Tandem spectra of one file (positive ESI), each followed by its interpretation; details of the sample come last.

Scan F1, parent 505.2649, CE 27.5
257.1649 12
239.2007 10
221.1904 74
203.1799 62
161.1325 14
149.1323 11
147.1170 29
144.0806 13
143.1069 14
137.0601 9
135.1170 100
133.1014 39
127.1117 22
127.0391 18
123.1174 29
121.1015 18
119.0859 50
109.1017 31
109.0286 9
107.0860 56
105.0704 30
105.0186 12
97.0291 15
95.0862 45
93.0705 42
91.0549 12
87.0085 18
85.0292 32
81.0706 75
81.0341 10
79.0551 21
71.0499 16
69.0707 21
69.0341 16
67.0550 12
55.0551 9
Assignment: Composition C24H41O11+; not identified further. Confidence 1.00.

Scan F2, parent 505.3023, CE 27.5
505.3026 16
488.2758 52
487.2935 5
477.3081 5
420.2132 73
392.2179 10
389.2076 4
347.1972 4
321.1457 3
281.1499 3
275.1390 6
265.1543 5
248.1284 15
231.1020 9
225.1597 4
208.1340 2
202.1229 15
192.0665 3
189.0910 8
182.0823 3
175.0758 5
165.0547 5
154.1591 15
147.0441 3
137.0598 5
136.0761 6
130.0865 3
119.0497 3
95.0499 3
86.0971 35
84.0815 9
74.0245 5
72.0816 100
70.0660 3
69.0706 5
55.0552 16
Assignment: Composition C26H41N4O6+; not identified further. Confidence 0.98.

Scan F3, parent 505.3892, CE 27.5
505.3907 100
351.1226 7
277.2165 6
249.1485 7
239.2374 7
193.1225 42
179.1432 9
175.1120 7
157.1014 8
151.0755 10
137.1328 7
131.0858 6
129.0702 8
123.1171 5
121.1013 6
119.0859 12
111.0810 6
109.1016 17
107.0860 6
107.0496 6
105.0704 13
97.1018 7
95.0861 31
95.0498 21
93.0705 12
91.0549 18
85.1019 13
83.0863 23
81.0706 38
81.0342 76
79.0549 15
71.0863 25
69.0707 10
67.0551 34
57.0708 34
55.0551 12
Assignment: Composition C31H53O5+; not identified further. Confidence 0.97.

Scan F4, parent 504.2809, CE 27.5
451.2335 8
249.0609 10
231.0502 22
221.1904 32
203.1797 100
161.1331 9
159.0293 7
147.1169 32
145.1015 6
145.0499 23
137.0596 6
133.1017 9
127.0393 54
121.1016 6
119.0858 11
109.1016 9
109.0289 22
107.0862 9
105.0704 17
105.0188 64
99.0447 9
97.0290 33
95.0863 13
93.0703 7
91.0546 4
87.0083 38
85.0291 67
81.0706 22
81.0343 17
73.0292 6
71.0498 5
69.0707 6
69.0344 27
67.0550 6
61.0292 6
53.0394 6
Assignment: Ion C24H42NO10+, likely [M+NH4]+ of C24H38O10; structure open. Class: Prenol lipids. Confidence 0.95.

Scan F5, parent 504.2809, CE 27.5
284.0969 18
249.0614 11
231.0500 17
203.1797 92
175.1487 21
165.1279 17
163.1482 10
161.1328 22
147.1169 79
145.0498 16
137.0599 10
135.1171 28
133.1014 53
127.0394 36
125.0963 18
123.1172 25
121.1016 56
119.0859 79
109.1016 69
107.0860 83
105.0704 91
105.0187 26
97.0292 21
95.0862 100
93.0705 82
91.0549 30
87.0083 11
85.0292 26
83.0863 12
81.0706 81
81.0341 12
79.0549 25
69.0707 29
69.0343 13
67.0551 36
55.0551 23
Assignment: Ion C24H42NO10+, likely [M+NH4]+ of C24H38O10; structure open. Confidence 0.98.

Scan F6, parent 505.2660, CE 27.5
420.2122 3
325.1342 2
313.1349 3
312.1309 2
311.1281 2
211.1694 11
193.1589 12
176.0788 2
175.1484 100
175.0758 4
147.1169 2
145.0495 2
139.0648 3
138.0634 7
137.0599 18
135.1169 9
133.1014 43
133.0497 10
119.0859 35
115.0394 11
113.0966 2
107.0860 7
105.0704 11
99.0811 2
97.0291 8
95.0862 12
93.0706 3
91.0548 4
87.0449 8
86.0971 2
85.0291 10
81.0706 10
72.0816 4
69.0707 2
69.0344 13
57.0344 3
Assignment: Composition C24H41O11+; not identified further. Confidence 0.98.

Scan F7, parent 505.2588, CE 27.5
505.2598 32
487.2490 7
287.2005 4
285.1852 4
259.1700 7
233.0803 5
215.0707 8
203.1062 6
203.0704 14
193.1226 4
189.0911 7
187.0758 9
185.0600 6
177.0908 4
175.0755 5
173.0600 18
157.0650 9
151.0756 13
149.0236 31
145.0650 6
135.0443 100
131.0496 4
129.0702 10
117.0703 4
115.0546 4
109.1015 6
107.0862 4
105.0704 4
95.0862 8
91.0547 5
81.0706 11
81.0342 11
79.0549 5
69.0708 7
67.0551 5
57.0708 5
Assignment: Tentative composition C31H37O6+. Confidence 0.85.

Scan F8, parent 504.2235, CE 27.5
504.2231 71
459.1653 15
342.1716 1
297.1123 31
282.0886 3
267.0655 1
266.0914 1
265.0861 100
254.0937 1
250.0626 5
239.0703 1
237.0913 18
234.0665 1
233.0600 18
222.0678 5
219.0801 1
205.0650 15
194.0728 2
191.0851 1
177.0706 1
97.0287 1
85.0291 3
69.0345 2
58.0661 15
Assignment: Ion C26H34NO9+, likely [M+H]+ of C26H33NO9; structure open. Confidence 0.96.

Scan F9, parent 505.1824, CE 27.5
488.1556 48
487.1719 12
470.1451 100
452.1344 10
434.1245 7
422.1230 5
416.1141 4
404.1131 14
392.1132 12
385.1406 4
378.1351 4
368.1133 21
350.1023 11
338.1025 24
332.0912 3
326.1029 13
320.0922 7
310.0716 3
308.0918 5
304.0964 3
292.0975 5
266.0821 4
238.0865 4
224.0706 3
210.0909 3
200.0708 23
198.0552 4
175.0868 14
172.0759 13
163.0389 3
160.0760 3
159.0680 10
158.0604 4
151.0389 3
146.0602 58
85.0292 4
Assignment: Tentative composition C24H29N2O10+. Confidence 0.83.

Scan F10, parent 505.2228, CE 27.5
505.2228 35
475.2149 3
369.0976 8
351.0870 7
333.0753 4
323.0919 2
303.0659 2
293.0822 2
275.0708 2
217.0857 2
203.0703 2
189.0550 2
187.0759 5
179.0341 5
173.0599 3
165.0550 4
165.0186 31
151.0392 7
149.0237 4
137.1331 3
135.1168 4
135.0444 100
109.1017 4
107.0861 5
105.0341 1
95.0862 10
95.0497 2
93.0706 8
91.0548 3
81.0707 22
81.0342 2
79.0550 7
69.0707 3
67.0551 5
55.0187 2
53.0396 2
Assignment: The ion is best explained as C30H33O7+.

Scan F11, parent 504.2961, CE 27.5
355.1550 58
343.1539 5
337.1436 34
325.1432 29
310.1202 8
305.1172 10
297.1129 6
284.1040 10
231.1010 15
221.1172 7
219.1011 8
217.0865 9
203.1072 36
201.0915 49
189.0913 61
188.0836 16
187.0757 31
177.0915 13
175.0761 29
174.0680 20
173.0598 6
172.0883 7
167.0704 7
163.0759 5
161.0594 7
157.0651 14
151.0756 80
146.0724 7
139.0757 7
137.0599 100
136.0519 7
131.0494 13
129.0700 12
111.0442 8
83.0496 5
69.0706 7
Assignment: Ion C28H42NO7+, likely [M+NH4]+ of C28H38O7; structure open. Confidence 0.98.

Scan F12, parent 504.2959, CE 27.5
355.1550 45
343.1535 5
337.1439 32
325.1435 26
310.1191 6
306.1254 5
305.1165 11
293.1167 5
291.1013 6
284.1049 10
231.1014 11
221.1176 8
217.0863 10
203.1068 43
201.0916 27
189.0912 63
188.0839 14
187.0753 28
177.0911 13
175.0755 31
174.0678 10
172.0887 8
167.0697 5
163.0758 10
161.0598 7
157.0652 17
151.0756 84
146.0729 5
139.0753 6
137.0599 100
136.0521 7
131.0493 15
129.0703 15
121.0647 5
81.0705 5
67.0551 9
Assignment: Ion C28H42NO7+, likely [M+NH4]+ of C28H38O7; structure open. Confidence 0.98.

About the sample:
Source given for the study: Zanthoxylum armatum
Instrument: Q Exactive
Dataset: Reference metabolome of Zanthoxylum armatum, several tissues, redundant spectra removed
